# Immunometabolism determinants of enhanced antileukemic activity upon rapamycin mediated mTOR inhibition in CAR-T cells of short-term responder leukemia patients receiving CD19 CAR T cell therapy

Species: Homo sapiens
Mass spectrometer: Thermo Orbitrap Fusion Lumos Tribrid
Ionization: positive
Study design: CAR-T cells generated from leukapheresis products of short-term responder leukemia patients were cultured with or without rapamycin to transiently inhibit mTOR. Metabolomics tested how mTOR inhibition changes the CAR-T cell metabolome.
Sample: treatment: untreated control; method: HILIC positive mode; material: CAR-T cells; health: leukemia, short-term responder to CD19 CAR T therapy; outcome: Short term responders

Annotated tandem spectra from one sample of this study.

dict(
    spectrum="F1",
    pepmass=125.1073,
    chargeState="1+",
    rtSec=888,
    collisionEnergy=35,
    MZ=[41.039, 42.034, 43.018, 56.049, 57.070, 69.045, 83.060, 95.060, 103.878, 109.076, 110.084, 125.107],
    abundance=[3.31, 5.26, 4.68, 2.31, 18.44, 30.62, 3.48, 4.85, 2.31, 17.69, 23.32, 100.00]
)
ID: The ion is C7H13N2+.
Peak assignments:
  41.039 C3H5+ (loss of C4H8N2)
  42.034 C2H4N+ (loss of C5H9N)
  56.049 C3H6N+ (loss of C4H7N)
  57.070 C4H9+ (loss of C3H4N2)
  69.045 C3H5N2+ (loss of C4H8)
  83.060 C4H7N2+ (loss of C3H6)
  95.060 C5H7N2+ (loss of C2H6)
  109.076 C6H9N2+ (loss of CH4)
  125.107 C7H13N2+ (precursor)

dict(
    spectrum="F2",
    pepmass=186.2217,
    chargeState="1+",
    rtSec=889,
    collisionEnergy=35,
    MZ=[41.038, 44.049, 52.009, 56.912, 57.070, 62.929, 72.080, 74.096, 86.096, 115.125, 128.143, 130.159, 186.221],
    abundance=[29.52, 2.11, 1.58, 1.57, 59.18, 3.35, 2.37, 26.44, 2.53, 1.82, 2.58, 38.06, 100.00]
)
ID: Level 2: Tributylamine | C12H27N | [M+H]+ | CCCCN(CCCC)CCCC A positional isomer or stereoisomer could give the same spectrum.
Peak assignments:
  57.070 C4H9+
  72.080 C4H10N+
  74.096 C4H12N+
  86.096 C5H12N+
  128.143 C8H18N+ (loss of C4H10)
  130.159 C8H20N+ (loss of C4H8)
  186.221 C12H28N+ (precursor)

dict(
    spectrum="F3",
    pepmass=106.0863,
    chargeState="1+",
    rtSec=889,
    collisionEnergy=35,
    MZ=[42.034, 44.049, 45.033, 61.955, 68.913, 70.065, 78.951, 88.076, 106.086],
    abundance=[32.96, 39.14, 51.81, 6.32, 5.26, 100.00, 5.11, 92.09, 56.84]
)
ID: C4H11NO2, seen as [M+H]+. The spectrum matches Diethanolamine, OCCNCCO (MSI level 2). (Organonitrogen compounds).
Peak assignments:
  42.034 C2H4N+ (loss of C2H8O2)
  44.049 C2H6N+ (loss of C2H6O2)
  45.033 C2H5O+ (loss of C2H7NO)
  70.065 C4H8N+ (loss of 2 H2O)
  88.076 C4H10NO+ (loss of H2O)
  106.086 C4H12NO2+ (precursor)

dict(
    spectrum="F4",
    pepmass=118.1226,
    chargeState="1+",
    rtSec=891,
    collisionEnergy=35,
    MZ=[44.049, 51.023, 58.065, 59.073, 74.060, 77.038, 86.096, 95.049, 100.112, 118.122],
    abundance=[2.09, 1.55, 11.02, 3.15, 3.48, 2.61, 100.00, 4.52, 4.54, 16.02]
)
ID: The ion is C6H16NO+.
Structure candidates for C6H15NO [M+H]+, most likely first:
  N,N-diethylethanamine oxide, CC[N+]([O-])(CC)CC: 0.11
  other: 0.89
Peak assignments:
  58.065 C3H8N+ (loss of C3H8O)
  86.096 C5H12N+ (loss of CH4O)
  100.112 C6H14N+ (loss of H2O)
  118.122 C6H16NO+ (precursor)

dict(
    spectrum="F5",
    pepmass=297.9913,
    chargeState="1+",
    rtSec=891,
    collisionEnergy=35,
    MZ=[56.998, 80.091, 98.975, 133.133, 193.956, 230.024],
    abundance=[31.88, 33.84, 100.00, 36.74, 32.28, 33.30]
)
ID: Unknown.

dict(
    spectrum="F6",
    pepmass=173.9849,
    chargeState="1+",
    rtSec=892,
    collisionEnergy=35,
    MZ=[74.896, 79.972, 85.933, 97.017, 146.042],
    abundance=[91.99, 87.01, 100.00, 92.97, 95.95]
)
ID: Unknown.

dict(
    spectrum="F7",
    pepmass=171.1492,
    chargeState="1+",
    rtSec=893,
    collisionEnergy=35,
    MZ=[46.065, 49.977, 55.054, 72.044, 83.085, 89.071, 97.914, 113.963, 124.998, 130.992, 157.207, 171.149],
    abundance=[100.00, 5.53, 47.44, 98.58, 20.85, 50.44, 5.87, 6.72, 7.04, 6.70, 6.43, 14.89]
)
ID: 3-Cyclohexyl-1,1-dimethylurea, CN(C)C(=O)NC1CCCCC1 or a close isomer (C9H18N2O, [M+H]+).
Structure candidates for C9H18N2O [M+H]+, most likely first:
  3-Cyclohexyl-1,1-dimethylurea, CN(C)C(=O)NC1CCCCC1: 0.46
  other: 0.54
Peak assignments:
  46.065 C2H8N+
  55.054 C4H7+
  72.044 C3H6NO+ (loss of C6H13N)
  83.085 C6H11+ (loss of C3H8N2O)
  89.071 C3H9N2O+ (loss of C6H10)
  171.149 C9H19N2O+ (precursor)

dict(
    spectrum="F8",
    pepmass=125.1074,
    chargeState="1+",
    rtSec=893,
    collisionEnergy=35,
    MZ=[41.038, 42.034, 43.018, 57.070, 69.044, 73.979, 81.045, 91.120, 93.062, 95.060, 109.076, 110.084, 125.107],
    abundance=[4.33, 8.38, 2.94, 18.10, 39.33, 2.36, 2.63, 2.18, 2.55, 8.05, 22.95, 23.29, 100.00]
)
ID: The ion is C7H13N2+. Likely class: Azoles.
Peak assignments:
  41.038 C3H5+ (loss of C4H8N2)
  42.034 C2H4N+ (loss of C5H9N)
  57.070 C4H9+ (loss of C3H4N2)
  69.044 C3H5N2+ (loss of C4H8)
  81.045 C4H5N2+ (loss of C3H8)
  95.060 C5H7N2+ (loss of C2H6)
  109.076 C6H9N2+ (loss of CH4)
  125.107 C7H13N2+ (precursor)

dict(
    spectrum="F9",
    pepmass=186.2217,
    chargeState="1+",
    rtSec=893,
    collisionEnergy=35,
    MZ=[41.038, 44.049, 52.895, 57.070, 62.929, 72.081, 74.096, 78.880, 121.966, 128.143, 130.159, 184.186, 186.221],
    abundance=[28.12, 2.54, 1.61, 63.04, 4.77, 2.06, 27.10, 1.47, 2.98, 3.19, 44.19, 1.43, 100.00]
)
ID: The ion is C12H28N+. Likely class: Organonitrogen compounds.
Peak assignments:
  41.038 C3H5+
  44.049 C2H6N+
  57.070 C4H9+
  74.096 C4H12N+
  128.143 C8H18N+ (loss of C4H10)
  130.159 C8H20N+ (loss of C4H8)
  186.221 C12H28N+ (precursor)

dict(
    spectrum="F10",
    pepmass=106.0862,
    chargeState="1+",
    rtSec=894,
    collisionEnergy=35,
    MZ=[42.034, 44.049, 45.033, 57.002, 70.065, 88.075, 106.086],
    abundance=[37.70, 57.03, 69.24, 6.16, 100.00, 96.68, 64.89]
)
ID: Neutral formula C4H11NO2 ([M+H]+); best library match Diethanolamine, SMILES OCCNCCO. A positional isomer or stereoisomer could give the same spectrum. (Organic nitrogen compounds > Organonitrogen compounds).
Peak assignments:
  42.034 C2H4N+ (loss of C2H8O2)
  44.049 C2H6N+ (loss of C2H6O2)
  45.033 C2H5O+ (loss of C2H7NO)
  70.065 C4H8N+ (loss of 2 H2O)
  88.075 C4H10NO+ (loss of H2O)
  106.086 C4H12NO2+ (precursor)

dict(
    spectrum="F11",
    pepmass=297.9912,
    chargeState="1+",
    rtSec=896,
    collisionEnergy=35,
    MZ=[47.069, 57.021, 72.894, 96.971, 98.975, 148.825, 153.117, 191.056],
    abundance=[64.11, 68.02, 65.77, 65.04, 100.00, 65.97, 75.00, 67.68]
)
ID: Unknown.

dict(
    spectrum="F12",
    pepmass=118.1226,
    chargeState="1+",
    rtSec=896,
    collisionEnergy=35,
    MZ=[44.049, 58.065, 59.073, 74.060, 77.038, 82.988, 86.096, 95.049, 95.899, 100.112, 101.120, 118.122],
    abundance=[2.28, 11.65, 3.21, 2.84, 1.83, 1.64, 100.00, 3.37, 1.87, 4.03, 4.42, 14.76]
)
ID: The ion is C6H16NO+.
Peak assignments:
  58.065 C3H8N+ (loss of C3H8O)
  86.096 C5H12N+ (loss of CH4O)
  100.112 C6H14N+ (loss of H2O)
  118.122 C6H16NO+ (precursor)

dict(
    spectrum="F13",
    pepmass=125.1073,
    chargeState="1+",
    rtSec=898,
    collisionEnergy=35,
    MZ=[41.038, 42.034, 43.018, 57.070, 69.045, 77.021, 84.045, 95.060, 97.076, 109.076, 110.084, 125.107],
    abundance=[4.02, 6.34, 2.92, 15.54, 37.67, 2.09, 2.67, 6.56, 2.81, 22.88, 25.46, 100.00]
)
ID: The ion is C7H13N2+. Likely class: Azoles.
Peak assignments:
  41.038 C3H5+ (loss of C4H8N2)
  42.034 C2H4N+ (loss of C5H9N)
  57.070 C4H9+ (loss of C3H4N2)
  69.045 C3H5N2+ (loss of C4H8)
  95.060 C5H7N2+ (loss of C2H6)
  97.076 C5H9N2+ (loss of C2H4)
  109.076 C6H9N2+ (loss of CH4)
  125.107 C7H13N2+ (precursor)

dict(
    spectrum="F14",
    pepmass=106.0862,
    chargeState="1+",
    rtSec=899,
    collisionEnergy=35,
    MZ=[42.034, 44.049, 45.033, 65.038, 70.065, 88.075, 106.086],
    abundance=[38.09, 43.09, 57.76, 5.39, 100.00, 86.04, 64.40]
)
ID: C4H11NO2, seen as [M+H]+. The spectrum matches Diethanolamine, C(O)CNCCO (MSI level 2). Compound class: Organic nitrogen compounds / Organonitrogen compounds.
Peak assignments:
  42.034 C2H4N+ (loss of C2H8O2)
  44.049 C2H6N+ (loss of C2H6O2)
  45.033 C2H5O+ (loss of C2H7NO)
  70.065 C4H8N+ (loss of 2 H2O)
  88.075 C4H10NO+ (loss of H2O)
  106.086 C4H12NO2+ (precursor)

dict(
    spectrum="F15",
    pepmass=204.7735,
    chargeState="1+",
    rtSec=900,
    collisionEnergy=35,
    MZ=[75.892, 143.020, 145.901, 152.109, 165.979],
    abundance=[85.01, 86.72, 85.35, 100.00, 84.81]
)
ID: Unassigned.

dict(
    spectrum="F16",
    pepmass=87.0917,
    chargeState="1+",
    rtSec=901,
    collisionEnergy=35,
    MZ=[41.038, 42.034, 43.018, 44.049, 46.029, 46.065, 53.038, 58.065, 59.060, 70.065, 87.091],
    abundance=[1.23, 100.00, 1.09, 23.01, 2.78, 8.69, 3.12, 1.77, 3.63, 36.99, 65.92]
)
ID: The ion is C4H11N2+.
Peak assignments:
  42.034 C2H4N+ (loss of C2H7N)
  44.049 C2H6N+ (loss of C2H5N)
  46.065 C2H8N+ (loss of C2H3N)
  70.065 C4H8N+ (loss of NH3)
  87.091 C4H11N2+ (precursor)

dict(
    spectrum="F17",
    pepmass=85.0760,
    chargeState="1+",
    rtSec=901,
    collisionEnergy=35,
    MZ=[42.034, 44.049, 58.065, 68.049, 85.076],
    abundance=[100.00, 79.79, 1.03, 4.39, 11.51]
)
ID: The ion is C4H9N2+.
Peak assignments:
  42.034 C2H4N+ (loss of C2H5N)
  44.049 C2H6N+ (loss of C2H3N)
  68.049 C4H6N+ (loss of NH3)
  85.076 C4H9N2+ (precursor)

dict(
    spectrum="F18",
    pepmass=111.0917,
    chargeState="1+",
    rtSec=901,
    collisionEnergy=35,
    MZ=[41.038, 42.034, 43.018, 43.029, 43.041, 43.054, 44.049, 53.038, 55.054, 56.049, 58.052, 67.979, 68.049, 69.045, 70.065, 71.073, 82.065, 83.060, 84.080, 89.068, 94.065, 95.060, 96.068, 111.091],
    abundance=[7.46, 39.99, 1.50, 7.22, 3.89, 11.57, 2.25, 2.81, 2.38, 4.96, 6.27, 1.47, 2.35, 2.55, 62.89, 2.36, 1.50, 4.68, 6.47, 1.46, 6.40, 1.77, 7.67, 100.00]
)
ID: The ion is C6H11N2+.
Peak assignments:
  41.038 C3H5+ (loss of C3H6N2)
  42.034 C2H4N+ (loss of C4H7N)
  43.054 C3H7+ (loss of C3H4N2)
  53.038 C4H5+ (loss of C2H6N2)
  56.049 C3H6N+ (loss of C3H5N)
  69.045 C3H5N2+ (loss of C3H6)
  70.065 C4H8N+ (loss of C2H3N)
  83.060 C4H7N2+ (loss of C2H4)
  84.080 C5H10N+ (loss of HCN)
  94.065 C6H8N+ (loss of NH3)
  111.091 C6H11N2+ (precursor)
